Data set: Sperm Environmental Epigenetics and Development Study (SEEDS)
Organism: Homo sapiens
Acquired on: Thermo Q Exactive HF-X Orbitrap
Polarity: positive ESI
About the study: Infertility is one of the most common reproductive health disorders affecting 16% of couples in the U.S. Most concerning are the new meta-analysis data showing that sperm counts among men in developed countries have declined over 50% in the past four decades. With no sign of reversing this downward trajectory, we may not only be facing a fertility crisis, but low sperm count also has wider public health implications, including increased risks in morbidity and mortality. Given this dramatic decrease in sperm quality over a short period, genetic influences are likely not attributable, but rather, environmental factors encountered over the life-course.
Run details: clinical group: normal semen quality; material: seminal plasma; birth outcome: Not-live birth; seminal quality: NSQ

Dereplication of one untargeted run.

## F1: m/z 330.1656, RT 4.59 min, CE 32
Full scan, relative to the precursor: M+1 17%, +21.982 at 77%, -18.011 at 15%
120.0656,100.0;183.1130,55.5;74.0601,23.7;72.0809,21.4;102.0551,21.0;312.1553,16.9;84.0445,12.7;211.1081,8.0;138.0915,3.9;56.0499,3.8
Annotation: Composition C14H24N3O6+; not identified further. Confidence 1.00.
Peaks:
72.0809 C4H10N+
74.0601 C3H8NO+
84.0445 C4H6NO+
102.0551 C4H8NO2+
120.0656 C4H10NO3+
183.1130 C9H15N2O2+
211.1081 C10H15N2O3+
312.1553 C14H22N3O5+

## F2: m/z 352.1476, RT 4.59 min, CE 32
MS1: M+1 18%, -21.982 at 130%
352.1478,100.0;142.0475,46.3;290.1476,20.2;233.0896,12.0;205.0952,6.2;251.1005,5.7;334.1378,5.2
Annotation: Ion C14H23N3NaO6+, likely [M+Na]+ of C14H23N3O6; structure open. Confidence 0.96.
Peaks:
142.0475 C4H9NNaO3+
205.0952 C9H14N2NaO2+
233.0896 C10H14N2NaO3+
251.1005 C10H16N2NaO4+
290.1476 C13H21N3NaO3+
334.1378 C14H21N3NaO5+
352.1478 precursor

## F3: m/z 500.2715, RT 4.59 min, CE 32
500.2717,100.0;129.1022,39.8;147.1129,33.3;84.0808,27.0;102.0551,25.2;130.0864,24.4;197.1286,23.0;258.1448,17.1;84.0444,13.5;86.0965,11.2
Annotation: Ion C22H38N5O8+, likely [M+H]+ of C22H37N5O8; structure open. Confidence 0.98.
Peaks:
84.0444 C4H6NO+
84.0808 C5H10N+
86.0965 C5H12N+
102.0551 C4H8NO2+
129.1022 C6H13N2O+
130.0864 C6H12NO2+
147.1129 C6H15N2O2+
197.1286 C10H17N2O2+
258.1448 C11H20N3O4+
500.2717 precursor

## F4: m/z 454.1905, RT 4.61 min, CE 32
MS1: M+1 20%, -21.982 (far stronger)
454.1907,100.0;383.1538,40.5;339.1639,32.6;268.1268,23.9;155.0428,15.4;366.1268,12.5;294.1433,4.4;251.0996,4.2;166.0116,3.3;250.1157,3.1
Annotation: Ion C17H29N5NaO8+, likely [M+Na]+ of C17H29N5O8; structure open. Confidence 0.99.
Peaks:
155.0428 C4H8N2NaO3+
268.1268 C10H19N3NaO4+
294.1433 C12H21N3NaO4+
339.1639 C13H24N4NaO5+
366.1268 C14H21N3NaO7+
383.1538 C14H24N4NaO7+
454.1907 precursor

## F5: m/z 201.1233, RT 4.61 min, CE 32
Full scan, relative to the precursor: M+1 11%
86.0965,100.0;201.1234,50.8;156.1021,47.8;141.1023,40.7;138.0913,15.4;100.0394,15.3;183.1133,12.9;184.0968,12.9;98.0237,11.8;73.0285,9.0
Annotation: Ion formula probably C9H17N2O3+. Confidence 0.89.
Peaks:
73.0285 C3H5O2+
86.0965 C5H12N+
98.0237 C4H4NO2+
100.0394 C4H6NO2+
138.0913 C8H12NO+
141.1023 C7H13N2O+
156.1021 C8H14NO2+
183.1133 C9H15N2O2+
184.0968 C9H14NO3+
201.1234 precursor

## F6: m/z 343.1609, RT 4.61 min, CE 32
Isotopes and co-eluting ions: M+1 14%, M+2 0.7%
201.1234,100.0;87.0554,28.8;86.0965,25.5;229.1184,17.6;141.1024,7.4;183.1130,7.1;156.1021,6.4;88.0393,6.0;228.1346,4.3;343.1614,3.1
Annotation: Ion formula probably C14H23N4O6+. Confidence 0.81.
Peaks:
86.0965 C5H12N+
87.0554 C3H7N2O+
88.0393 C3H6NO2+
141.1024 C7H13N2O+
156.1021 C8H14NO2+
183.1130 C9H15N2O2+
201.1234 C9H17N2O3+
228.1346 C10H18N3O3+
229.1184 C10H17N2O4+
343.1614 precursor

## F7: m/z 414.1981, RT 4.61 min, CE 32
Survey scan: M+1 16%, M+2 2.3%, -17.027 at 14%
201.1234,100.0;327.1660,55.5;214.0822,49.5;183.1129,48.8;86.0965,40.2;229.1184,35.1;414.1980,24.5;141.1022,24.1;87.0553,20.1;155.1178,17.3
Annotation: Composition C17H28N5O7+; not identified further. Confidence 0.95.
Peaks:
86.0965 C5H12N+
87.0553 C3H7N2O+
141.1022 C7H13N2O+
155.1178 C8H15N2O+
183.1129 C9H15N2O2+
201.1234 C9H17N2O3+
214.0822 C8H12N3O4+
229.1184 C10H17N2O4+
327.1660 C14H23N4O5+
414.1980 precursor

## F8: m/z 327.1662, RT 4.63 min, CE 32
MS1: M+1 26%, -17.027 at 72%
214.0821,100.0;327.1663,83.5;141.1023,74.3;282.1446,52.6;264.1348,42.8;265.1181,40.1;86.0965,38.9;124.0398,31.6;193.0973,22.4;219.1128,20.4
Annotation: Composition C14H23N4O5+; not identified further. Confidence 0.99.
Peaks:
86.0965 C5H12N+
124.0398 C6H6NO2+
141.1023 C7H13N2O+
193.0973 C10H13N2O2+
214.0821 C8H12N3O4+
219.1128 C12H15N2O2+
264.1348 C13H18N3O3+
265.1181 C13H17N2O4+
282.1446 C13H20N3O4+
327.1663 precursor

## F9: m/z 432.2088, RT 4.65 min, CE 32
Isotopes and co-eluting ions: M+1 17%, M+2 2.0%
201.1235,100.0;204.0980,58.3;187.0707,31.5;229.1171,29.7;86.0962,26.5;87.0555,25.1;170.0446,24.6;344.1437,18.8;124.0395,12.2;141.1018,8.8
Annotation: Ion C17H30N5O8+, likely [M+H]+ of C17H29N5O8; structure open. Class: Polypeptides. Confidence 1.00.
Peaks:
86.0962 C5H12N+
87.0555 C3H7N2O+
124.0395 C6H6NO2+
141.1018 C7H13N2O+
170.0446 C7H8NO4+
187.0707 C7H11N2O4+
201.1235 C9H17N2O3+
204.0980 C7H14N3O4+
229.1171 C8H15N5O3+•

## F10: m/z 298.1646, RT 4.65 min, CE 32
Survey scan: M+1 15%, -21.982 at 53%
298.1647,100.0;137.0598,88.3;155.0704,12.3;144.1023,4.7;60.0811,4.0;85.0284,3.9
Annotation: Composition C15H24NO5+; not identified further. Confidence 0.99.
Peaks:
60.0811 C3H10N+
85.0284 C4H5O2+
137.0598 C8H9O2+
144.1023 C7H14NO2+
155.0704 C8H11O3+
298.1647 precursor

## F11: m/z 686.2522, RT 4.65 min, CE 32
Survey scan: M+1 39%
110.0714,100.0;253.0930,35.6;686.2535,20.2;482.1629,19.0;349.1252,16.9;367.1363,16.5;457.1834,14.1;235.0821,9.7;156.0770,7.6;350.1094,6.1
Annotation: Ion C29H36N9O11+, likely [M+H]+ of C29H35N9O11; structure open. Confidence 0.99.
Peaks:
110.0714 C5H8N3+
156.0770 C6H10N3O2+
253.0930 C10H13N4O4+
482.1629 C18H24N7O9+
686.2535 precursor
Chance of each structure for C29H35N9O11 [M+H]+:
11% NC(=O)CC(N)C(=O)NC(CC(=O)O)C(=O)NC(Cc1cnc[nH]1)C(=O)NC(CC(=O)O)C(=O)NC(Cc1c[nH]c2ccccc12)C(=O)O (in silico)
89% not listed

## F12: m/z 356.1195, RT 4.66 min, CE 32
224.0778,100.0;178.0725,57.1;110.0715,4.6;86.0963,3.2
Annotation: Ion C13H18N5O7+, likely [M+H]+ of C13H17N5O7; structure open. Confidence 0.99.
Peaks:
110.0715 C5H8N3+
178.0725 C7H8N5O+
224.0778 C8H10N5O3+
Chance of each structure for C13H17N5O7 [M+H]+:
29% CC(Nc1nc(O)c2ncn(C3OC(CO)C(O)C3O)c2n1)C(=O)O
71% not listed

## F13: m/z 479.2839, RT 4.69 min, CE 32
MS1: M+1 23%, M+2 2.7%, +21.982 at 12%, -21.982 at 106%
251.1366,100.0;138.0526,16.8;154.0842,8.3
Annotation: Composition C22H40N4NaO6+; not identified further. Class: Carboxylic acids and derivatives. Confidence 0.97.
Peaks:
138.0526 C5H9NNaO2+
154.0842 C6H13NNaO2+
251.1366 C11H20N2NaO3+

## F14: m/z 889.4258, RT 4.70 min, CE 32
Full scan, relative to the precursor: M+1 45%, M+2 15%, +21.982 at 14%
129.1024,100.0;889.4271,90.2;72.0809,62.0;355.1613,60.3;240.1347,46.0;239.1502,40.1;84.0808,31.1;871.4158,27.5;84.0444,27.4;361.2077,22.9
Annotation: Ion C36H61N10O16+, likely [M+H]+ of C36H60N10O16; structure open. Confidence 0.98.
Peaks:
72.0809 C4H10N+
84.0444 C4H6NO+
84.0808 C5H10N+
129.1024 C6H13N2O+
239.1502 C11H19N4O2+
240.1347 C11H18N3O3+
361.2077 C15H29N4O6+
871.4158 C36H59N10O15+
889.4271 precursor

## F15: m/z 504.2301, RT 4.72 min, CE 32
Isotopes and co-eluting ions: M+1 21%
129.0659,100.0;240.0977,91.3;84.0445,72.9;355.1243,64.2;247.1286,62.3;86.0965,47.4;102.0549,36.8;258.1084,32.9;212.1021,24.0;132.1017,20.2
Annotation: Ion C20H34N5O10+, likely [M+H]+ of C20H33N5O10; structure open. Confidence 0.99.
Peaks:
84.0445 C4H6NO+
86.0965 C5H12N+
102.0549 C4H8NO2+
129.0659 C5H9N2O2+
132.1017 C6H14NO2+
240.0977 C10H14N3O4+
247.1286 C10H19N2O5+
258.1084 C10H16N3O5+
355.1243 C14H19N4O7+

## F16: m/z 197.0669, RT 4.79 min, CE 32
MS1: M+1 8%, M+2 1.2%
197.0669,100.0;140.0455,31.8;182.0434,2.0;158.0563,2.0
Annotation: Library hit: 1,7-dimethyluric acid; C7H8N4O3; [M+H]+; c12[nH]c(=O)n(C)c(=O)c1n(C)c(=O)[nH]2. No standard was run, so an isomer is possible.
Peaks:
140.0455 C5H6N3O2+
158.0563 C5H8N3O3+
197.0669 precursor

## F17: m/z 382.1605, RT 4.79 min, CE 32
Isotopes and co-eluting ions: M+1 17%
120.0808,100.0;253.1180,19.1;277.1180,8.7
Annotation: Ion C17H24N3O7+, likely [M+H]+ of C17H23N3O7; structure open. Confidence 1.00.
Peaks:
120.0808 C8H10N+
253.1180 C12H17N2O4+
277.1180 C14H17N2O4+
Chance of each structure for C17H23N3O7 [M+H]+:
22% NC(CCC(=O)NC(Cc1ccccc1)C(=O)NC(CO)C(=O)O)C(=O)O (in silico)
78% not listed

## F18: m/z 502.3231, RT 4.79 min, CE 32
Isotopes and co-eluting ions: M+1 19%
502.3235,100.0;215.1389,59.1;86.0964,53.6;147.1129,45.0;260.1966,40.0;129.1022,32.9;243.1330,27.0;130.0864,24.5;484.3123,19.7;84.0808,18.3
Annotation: Ion C23H44N5O7+, likely [M+H]+ of C23H43N5O7; structure open. Confidence 0.98.
Peaks:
84.0808 C5H10N+
86.0964 C5H12N+
129.1022 C6H13N2O+
130.0864 C6H12NO2+
147.1129 C6H15N2O2+
215.1389 C10H19N2O3+
243.1330 C9H17N5O3+•
260.1966 C12H26N3O3+
484.3123 C23H42N5O6+
502.3235 precursor

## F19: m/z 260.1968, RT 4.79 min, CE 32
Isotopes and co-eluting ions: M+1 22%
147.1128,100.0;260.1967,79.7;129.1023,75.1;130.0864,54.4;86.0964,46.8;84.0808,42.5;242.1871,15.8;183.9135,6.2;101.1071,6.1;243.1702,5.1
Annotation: Composition C12H26N3O3+; not identified further. Class: Carboxylic acids and derivatives. Confidence 1.00. Co-elutes with F18, which gives this ion as a fragment: possibly formed in the source.
Peaks:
84.0808 C5H10N+
86.0964 C5H12N+
101.1071 C5H13N2+
129.1023 C6H13N2O+
130.0864 C6H12NO2+
147.1128 C6H15N2O2+
242.1871 C12H24N3O2+
243.1702 C12H23N2O3+
260.1967 precursor

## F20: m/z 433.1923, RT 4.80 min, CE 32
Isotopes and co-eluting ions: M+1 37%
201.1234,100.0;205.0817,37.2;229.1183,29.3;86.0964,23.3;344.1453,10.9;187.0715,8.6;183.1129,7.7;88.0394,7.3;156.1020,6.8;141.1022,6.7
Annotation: Ion C17H29N4O9+, likely [M+H]+ of C17H28N4O9; structure open. Confidence 0.99.
Peaks:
86.0964 C5H12N+
88.0394 C3H6NO2+
141.1022 C7H13N2O+
156.1020 C8H14NO2+
183.1129 C9H15N2O2+
187.0715 C7H11N2O4+
201.1234 C9H17N2O3+
205.0817 C7H13N2O5+
229.1183 C10H17N2O4+
344.1453 C14H22N3O7+

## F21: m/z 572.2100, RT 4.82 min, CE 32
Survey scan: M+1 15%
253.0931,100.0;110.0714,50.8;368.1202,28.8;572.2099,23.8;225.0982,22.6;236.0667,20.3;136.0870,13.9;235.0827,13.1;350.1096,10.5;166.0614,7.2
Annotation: Ion C25H30N7O9+, likely [M+H]+ of C25H29N7O9; structure open. Confidence 1.00.
Peaks:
110.0714 C5H8N3+
136.0870 C7H10N3+
166.0614 C7H8N3O2+
225.0982 C9H13N4O3+
235.0827 C10H11N4O3+
236.0667 C10H10N3O4+
253.0931 C10H13N4O4+
350.1096 C14H16N5O6+
368.1202 C14H18N5O7+
572.2099 precursor
Chance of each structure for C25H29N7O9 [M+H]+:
22% NC(CC(=O)O)C(=O)NC(Cc1cnc[nH]1)C(=O)NC(CC(=O)O)C(=O)NC(Cc1c[nH]c2ccccc12)C(=O)O (in silico)
78% not listed

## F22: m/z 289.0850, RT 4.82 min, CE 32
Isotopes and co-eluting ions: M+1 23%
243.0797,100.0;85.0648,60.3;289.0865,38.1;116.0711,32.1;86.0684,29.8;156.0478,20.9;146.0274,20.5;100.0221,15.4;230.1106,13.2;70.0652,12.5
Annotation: Ion C11H17N2O5S+, likely [M+H]+ of C11H16N2O5S; structure open. Class: Carboxylic acids and derivatives. Confidence 0.96.
Peaks:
70.0652 C4H8N+
85.0648 C5H9O+
100.0221 C4H6NS+
116.0711 C5H10NO2+
146.0274 C5H8NO2S+
156.0478 C7H10NOS+
243.0797 C10H15N2O3S+
289.0865 precursor
Chance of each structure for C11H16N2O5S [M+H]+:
6% CC1(C(=O)O)NC(C(=O)N2CCCC2C(=O)O)CS1 (in silico)
5% O=C(O)C1CSCC(C(=O)N2CCCC2C(=O)O)N1 (in silico)
89% not listed

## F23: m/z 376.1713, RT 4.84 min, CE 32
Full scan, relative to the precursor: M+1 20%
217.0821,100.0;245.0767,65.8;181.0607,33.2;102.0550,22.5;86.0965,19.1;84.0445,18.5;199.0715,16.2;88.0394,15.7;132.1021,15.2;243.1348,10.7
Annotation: Ion C15H26N3O8+, likely [M+H]+ of C15H25N3O8; structure open. Class: Polypeptides. Confidence 0.99.
Peaks:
84.0445 C4H6NO+
86.0965 C5H12N+
88.0394 C3H6NO2+
102.0550 C4H8NO2+
132.1021 C6H14NO2+
181.0607 C8H9N2O3+
199.0715 C8H11N2O4+
217.0821 C8H13N2O5+
243.1348 C11H19N2O4+
245.0767 C9H13N2O6+
Chance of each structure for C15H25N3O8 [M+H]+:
10% Asp-Glu-Leu, CC(C)CC(NC(=O)C(CCC(=O)O)NC(=O)C(N)CC(=O)O)C(=O)O
7% Asp-Glu-Ile, CCC(C)C(NC(=O)C(CCC(=O)O)NC(=O)C(N)CC(=O)O)C(=O)O
4% Glu-Asp-Ile, CCC(C)C(NC(=O)C(CC(=O)O)NC(=O)C(N)CCC(=O)O)C(=O)O
79% not listed

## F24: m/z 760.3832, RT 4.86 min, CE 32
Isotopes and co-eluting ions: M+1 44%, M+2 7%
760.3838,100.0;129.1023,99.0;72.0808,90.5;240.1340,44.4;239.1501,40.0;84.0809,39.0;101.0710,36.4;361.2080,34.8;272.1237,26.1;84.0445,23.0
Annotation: Ion C31H54N9O13+, likely [M+H]+ of C31H53N9O13; structure open. Confidence 0.97.
Peaks:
72.0808 C4H10N+
84.0445 C4H6NO+
84.0809 C5H10N+
101.0710 C4H9N2O+
129.1023 C6H13N2O+
239.1501 C11H19N4O2+
240.1340 C11H18N3O3+
272.1237 C11H18N3O5+
361.2080 C15H29N4O6+
760.3838 precursor
Chance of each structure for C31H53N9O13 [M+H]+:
11% CC(C)C(NC(=O)C(CC(=O)O)NC(=O)C(CCCCN)NC(=O)C(CCC(N)=O)NC(=O)C(NC(=O)CNC(=O)C(N)CC(=O)O)C(C)C)C(=O)O (in silico)
89% not listed

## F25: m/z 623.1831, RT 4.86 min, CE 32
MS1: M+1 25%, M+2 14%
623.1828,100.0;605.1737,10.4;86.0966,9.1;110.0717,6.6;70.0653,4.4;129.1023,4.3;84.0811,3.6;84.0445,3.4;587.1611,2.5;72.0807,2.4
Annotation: Formula C25H25F3N8O8 ([M+H]+), rings plus double bonds: 16. No structure assigned.
Peaks:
70.0653 C4H8N+
72.0807 C4H10N+
84.0445 C4H6NO+
84.0811 C5H10N+
86.0966 C5H12N+
129.1023 C6H13N2O+
587.1611 C25H22F3N8O6+
605.1737 C25H24F3N8O7+
623.1828 precursor

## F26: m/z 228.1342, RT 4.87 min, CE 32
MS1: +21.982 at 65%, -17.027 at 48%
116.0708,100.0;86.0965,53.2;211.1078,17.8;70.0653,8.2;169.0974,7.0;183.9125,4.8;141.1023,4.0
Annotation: Composition C10H18N3O3+; not identified further. Confidence 0.95.
Peaks:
70.0653 C4H8N+
86.0965 C5H12N+
116.0708 C5H10NO2+
169.0974 C8H13N2O2+
211.1078 C10H15N2O3+
Chance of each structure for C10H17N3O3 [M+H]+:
16% CC(C)CC1NC(=O)C(CC(N)=O)NC1=O
8% Cordycedipeptide A, CCC(C)C1NC(=O)C(CC(N)=O)NC1=O
76% not listed

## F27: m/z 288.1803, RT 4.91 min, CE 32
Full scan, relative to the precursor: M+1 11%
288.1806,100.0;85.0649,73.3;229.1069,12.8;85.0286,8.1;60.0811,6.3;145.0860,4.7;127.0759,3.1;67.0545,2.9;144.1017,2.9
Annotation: Composition C14H26NO5+; not identified further. Confidence 1.00.
Peaks:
60.0811 C3H10N+
67.0545 C5H7+
85.0286 C4H5O2+
85.0649 C5H9O+
127.0759 C7H11O2+
144.1017 C7H14NO2+
145.0860 C7H13O3+
229.1069 C11H17O5+
288.1806 precursor

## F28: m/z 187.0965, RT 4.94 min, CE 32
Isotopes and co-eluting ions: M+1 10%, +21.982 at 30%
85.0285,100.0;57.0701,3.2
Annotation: Composition C9H15O4+; not identified further. Confidence 0.94.
Peaks:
85.0285 C4H5O2+
Chance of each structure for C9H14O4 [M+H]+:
18% (5-oxooxolan-3-yl) 3-methylbutanoate, CC(C)CC(=O)OC1COC(=O)C1
4% (5-oxooxolan-3-yl) 2-methylbutanoate, CCC(C)C(=O)OC1COC(=O)C1
3% (5-oxooxolan-3-yl) pentanoate, CCCCC(=O)OC1COC(=O)C1
75% not listed

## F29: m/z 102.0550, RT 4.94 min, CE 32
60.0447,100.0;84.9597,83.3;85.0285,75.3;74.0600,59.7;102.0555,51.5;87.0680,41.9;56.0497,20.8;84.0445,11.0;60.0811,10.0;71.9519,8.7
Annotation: Composition C4H8NO2+; not identified further. Confidence 0.98.
Peaks:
56.0497 C3H6N+
60.0447 C2H6NO+
74.0600 C3H8NO+
84.0445 C4H6NO+
85.0285 C4H5O2+
102.0555 precursor

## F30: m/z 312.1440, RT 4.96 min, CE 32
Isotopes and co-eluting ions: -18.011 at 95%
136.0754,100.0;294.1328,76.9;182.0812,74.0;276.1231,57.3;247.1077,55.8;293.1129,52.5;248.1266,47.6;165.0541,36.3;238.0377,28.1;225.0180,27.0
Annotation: Ion C15H22NO6+, likely [M+H]+ of C15H21NO6; structure open. Class: Carboxylic acids and derivatives. Confidence 0.95.
Peaks:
136.0754 C8H10NO+
165.0541 C9H9O3+
182.0812 C9H12NO3+
276.1231 C15H18NO4+
294.1328 C15H20NO5+
